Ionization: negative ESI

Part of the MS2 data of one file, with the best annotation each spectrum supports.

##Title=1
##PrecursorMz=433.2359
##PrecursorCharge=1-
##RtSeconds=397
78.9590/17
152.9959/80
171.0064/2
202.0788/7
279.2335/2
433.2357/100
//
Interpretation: C21H38O7P-; most likely C21H39O7P as [M-H]-. No structure assigned. (p = 0.99).
Peaks:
- 433.2357 C21H38O7P- precursor
- 152.9959 C3H6O5P-
- 78.9590 O3P-

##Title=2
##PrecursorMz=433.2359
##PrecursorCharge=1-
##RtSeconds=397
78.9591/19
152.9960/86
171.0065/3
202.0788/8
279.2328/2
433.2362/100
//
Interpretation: C21H38O7P-; most likely C21H39O7P as [M-H]-. No structure assigned. Class: Glycerophospholipids. (p = 0.99).
Peaks:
- 433.2362 C21H38O7P- precursor
- 152.9960 C3H6O5P-
- 78.9591 O3P-

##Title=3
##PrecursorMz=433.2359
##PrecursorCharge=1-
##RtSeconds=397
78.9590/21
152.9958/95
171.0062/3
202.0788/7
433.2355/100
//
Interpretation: C21H38O7P-; most likely C21H39O7P as [M-H]-. No structure assigned. (p = 0.99).
Peaks:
- 433.2355 C21H38O7P- precursor
- 152.9958 C3H6O5P-
- 78.9590 O3P-

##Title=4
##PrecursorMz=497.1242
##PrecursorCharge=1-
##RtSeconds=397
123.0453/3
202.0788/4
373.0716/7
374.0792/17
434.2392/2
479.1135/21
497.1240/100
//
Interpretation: C29H21O8-; most likely C29H22O8 as [M-H]-. No structure assigned. (p = 0.91).
Peaks:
- 497.1240 C29H21O8- precursor
- 479.1135 C29H19O7- (H2O lost)
- 374.0792 C22H14O6-•
- 373.0716 C22H13O6-
- 123.0453 C7H7O2-

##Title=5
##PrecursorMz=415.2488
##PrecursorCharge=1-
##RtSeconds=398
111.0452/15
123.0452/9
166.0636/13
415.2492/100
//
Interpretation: C25H35O5-; most likely C25H36O5 as [M-H]-. No structure assigned. (p = 0.97).
Ranked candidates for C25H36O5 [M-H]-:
- CC(C)=CCC12CC3C(CC(C(C)(C)O)C3(C)C)(C(=O)C(C(=O)C(C)C)C1=O)C2=O, p=0.13
- other, p=0.87
Peaks:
- 415.2492 C25H35O5- precursor
- 166.0636 C9H10O3-•
- 123.0452 C7H7O2-
- 111.0452 C6H7O2-

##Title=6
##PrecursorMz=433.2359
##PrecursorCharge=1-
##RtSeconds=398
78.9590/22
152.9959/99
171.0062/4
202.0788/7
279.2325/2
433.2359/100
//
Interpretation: C21H38O7P-; most likely C21H39O7P as [M-H]-. No structure assigned. (p = 1.00).
Peaks:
- 433.2359 C21H38O7P- precursor
- 152.9959 C3H6O5P-
- 78.9590 O3P-

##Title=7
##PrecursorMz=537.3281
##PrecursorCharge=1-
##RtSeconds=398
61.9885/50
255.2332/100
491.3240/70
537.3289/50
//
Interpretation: Composition C26H49O11-; not identified further. Class: Glycerolipids. (p = 0.99).
Peaks:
- 537.3289 C26H49O11- precursor
- 491.3240 C25H47O9- (CH2O2 lost)
- 255.2332 C16H31O2-

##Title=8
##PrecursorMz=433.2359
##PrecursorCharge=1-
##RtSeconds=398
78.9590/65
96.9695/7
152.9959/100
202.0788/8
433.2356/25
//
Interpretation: C21H38O7P-; most likely C21H39O7P as [M-H]-. No structure assigned. Class: Glycerophospholipids. (p = 1.00).
Peaks:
- 433.2356 C21H38O7P- precursor
- 152.9959 C3H6O5P-
- 96.9695 H2O4P-
- 78.9590 O3P-

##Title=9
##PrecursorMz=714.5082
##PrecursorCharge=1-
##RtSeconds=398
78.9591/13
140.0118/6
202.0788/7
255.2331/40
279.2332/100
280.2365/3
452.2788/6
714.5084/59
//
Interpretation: phosphatidylethanolamine; PE 16:0_18:2; C39H74NO8P; [M-H]-. Chain lengths come from the fragments; sn-positions and double-bond positions are open.
Peaks:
- 714.5084 C39H73NO8P- precursor
- 452.2788 C21H43NO7P-
- 279.2332 C18H31O2-
- 255.2331 C16H31O2-
- 140.0118 C2H7NO4P-
- 78.9591 O3P-

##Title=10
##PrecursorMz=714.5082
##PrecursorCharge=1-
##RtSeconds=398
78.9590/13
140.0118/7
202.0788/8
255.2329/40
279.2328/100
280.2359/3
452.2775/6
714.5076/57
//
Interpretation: Fragments are those of a phosphatidylethanolamine. Mass fits PE 16:0_18:2, C39H74NO8P, as [M-H]-.
Peaks:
- 714.5076 C39H73NO8P- precursor
- 452.2775 C21H43NO7P-
- 279.2328 C18H31O2-
- 255.2329 C16H31O2-
- 140.0118 C2H7NO4P-
- 78.9590 O3P-

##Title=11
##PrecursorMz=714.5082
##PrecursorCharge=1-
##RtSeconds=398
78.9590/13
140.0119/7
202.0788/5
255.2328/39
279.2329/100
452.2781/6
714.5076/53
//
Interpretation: Head-group and chain ions give phosphatidylethanolamine: PE 16:0_18:2, C39H74NO8P, [M-H]-.
Peaks:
- 714.5076 C39H73NO8P- precursor
- 452.2781 C21H43NO7P-
- 279.2329 C18H31O2-
- 255.2328 C16H31O2-
- 140.0119 C2H7NO4P-
- 78.9590 O3P-

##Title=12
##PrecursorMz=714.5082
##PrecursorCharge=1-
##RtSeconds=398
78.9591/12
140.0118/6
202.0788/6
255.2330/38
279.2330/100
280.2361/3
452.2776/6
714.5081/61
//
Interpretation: phosphatidylethanolamine; PE 16:0_18:2; C39H74NO8P; [M-H]-.
Peaks:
- 714.5081 C39H73NO8P- precursor
- 452.2776 C21H43NO7P-
- 279.2330 C18H31O2-
- 255.2330 C16H31O2-
- 140.0118 C2H7NO4P-
- 78.9591 O3P-

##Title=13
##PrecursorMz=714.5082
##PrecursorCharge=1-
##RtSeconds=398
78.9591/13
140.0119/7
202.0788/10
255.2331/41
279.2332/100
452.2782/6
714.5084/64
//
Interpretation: phosphatidylethanolamine; PE 16:0_18:2; C39H74NO8P; [M-H]-.
Peaks:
- 714.5084 C39H73NO8P- precursor
- 452.2782 C21H43NO7P-
- 279.2332 C18H31O2-
- 255.2331 C16H31O2-
- 140.0119 C2H7NO4P-
- 78.9591 O3P-

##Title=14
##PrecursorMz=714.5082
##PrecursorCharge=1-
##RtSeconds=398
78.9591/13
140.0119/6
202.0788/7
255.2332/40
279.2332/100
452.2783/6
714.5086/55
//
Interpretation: Head-group and chain ions give phosphatidylethanolamine: PE 16:0_18:2, C39H74NO8P, [M-H]-. Chain lengths come from the fragments; sn-positions and double-bond positions are open.
Peaks:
- 714.5086 C39H73NO8P- precursor
- 452.2783 C21H43NO7P-
- 279.2332 C18H31O2-
- 255.2332 C16H31O2-
- 140.0119 C2H7NO4P-
- 78.9591 O3P-

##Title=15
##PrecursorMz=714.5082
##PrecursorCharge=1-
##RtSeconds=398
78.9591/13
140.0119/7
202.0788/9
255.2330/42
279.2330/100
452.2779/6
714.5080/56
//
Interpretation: Level 3: PE 16:0_18:2 | C39H74NO8P | [M-H]-.
Peaks:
- 714.5080 C39H73NO8P- precursor
- 452.2779 C21H43NO7P-
- 279.2330 C18H31O2-
- 255.2330 C16H31O2-
- 140.0119 C2H7NO4P-
- 78.9591 O3P-

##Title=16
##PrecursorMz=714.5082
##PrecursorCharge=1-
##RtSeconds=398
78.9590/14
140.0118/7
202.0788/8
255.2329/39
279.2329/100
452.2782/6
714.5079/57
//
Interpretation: [M-H]- of PE 16:0_18:2, C39H74NO8P (rule-based lipid annotation).
Peaks:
- 714.5079 C39H73NO8P- precursor
- 452.2782 C21H43NO7P-
- 279.2329 C18H31O2-
- 255.2329 C16H31O2-
- 140.0118 C2H7NO4P-
- 78.9590 O3P-

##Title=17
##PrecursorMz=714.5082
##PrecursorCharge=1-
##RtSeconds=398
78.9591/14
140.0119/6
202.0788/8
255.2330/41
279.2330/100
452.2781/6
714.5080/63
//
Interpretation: Lipid: PE 16:0_18:2 (C39H74NO8P, [M-H]-).
Peaks:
- 714.5080 C39H73NO8P- precursor
- 452.2781 C21H43NO7P-
- 279.2330 C18H31O2-
- 255.2330 C16H31O2-
- 140.0119 C2H7NO4P-
- 78.9591 O3P-

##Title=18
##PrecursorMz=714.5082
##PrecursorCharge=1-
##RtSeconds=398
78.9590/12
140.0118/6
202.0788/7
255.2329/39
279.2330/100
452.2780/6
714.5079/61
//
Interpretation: Level 3: PE 16:0_18:2 | C39H74NO8P | [M-H]-.
Peaks:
- 714.5079 C39H73NO8P- precursor
- 452.2780 C21H43NO7P-
- 279.2330 C18H31O2-
- 255.2329 C16H31O2-
- 140.0118 C2H7NO4P-
- 78.9590 O3P-

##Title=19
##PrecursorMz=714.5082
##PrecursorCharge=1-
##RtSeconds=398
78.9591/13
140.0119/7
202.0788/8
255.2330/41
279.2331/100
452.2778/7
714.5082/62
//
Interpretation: Lipid: PE 16:0_18:2 (C39H74NO8P, [M-H]-).
Peaks:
- 714.5082 C39H73NO8P- precursor
- 452.2778 C21H43NO7P-
- 279.2331 C18H31O2-
- 255.2330 C16H31O2-
- 140.0119 C2H7NO4P-
- 78.9591 O3P-

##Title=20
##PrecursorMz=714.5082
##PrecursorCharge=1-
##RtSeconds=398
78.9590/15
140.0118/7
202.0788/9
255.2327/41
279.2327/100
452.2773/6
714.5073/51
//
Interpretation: Fragments are those of a phosphatidylethanolamine. Mass fits PE 16:0_18:2, C39H74NO8P, as [M-H]-. Chain lengths come from the fragments; sn-positions and double-bond positions are open.
Peaks:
- 714.5073 C39H73NO8P- precursor
- 452.2773 C21H43NO7P-
- 279.2327 C18H31O2-
- 255.2327 C16H31O2-
- 140.0118 C2H7NO4P-
- 78.9590 O3P-

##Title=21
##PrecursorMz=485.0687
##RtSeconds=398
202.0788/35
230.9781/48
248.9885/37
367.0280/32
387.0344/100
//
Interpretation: No confident match or formula.

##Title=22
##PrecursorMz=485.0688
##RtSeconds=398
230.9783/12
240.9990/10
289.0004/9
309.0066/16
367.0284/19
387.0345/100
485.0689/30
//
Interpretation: Unassigned.

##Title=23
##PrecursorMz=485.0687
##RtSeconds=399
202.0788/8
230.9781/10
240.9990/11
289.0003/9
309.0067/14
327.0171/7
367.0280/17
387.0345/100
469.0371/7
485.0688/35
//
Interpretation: Not annotated.

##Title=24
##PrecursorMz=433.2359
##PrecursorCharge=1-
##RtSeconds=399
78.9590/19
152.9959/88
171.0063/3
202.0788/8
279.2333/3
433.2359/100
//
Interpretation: C21H38O7P-; most likely C21H39O7P as [M-H]-. No structure assigned. (p = 0.99).
Peaks:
- 433.2359 C21H38O7P- precursor
- 152.9959 C3H6O5P-
- 78.9590 O3P-

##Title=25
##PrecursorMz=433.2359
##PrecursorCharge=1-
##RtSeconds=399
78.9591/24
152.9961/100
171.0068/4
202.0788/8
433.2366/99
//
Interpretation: C21H38O7P-; most likely C21H39O7P as [M-H]-. No structure assigned. Class: Glycerophospholipids. (p = 0.99).
Peaks:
- 433.2366 C21H38O7P- precursor
- 152.9961 C3H6O5P-
- 78.9591 O3P-

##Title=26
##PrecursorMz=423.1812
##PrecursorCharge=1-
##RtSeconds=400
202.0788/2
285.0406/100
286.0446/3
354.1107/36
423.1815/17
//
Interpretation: C25H27O6-; most likely C25H28O6 as [M-H]-. No structure assigned. (p = 0.97).
Peaks:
- 423.1815 C25H27O6- precursor
- 354.1107 C20H18O6-•
- 285.0406 C15H9O6-

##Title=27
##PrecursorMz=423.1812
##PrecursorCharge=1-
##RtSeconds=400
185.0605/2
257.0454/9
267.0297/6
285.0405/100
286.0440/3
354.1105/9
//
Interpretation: C25H27O6-; most likely C25H28O6 as [M-H]-. No structure assigned. (p = 0.96).
Peaks:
- 285.0405 C15H9O6-
- 257.0454 C14H9O5-

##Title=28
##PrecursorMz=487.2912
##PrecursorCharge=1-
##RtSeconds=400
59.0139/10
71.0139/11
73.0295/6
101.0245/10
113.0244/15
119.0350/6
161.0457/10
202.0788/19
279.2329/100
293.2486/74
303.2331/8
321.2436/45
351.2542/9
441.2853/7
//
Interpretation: Composition C25H43O9-; not identified further. (p = 0.97).
Peaks:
- 441.2853 C24H41O7- (CH2O2 lost)
- 351.2542 C21H35O4-
- 321.2436 C20H33O3-
- 303.2331 C20H31O2-
- 293.2486 C19H33O2-
- 279.2329 C18H31O2-
- 161.0457 C6H9O5-
- 119.0350 C4H7O4-
- 113.0244 C5H5O3-
- 101.0245 C4H5O3-
- 73.0295 C3H5O2-
- 71.0139 C3H3O2-
- 59.0139 C2H3O2-

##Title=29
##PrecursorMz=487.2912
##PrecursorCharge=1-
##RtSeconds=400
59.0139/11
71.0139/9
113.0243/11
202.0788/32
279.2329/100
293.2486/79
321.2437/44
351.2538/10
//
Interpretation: Composition C25H43O9-; not identified further. (p = 0.97).
Peaks:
- 351.2538 C21H35O4-
- 321.2437 C20H33O3-
- 293.2486 C19H33O2-
- 279.2329 C18H31O2-
- 113.0243 C5H5O3-
- 71.0139 C3H3O2-
- 59.0139 C2H3O2-

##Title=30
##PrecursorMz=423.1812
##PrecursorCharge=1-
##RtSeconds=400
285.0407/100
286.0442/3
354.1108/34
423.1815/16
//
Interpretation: C25H27O6-; most likely C25H28O6 as [M-H]-. No structure assigned. (p = 0.97).
Peaks:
- 423.1815 C25H27O6- precursor
- 354.1108 C20H18O6-•
- 285.0407 C15H9O6-
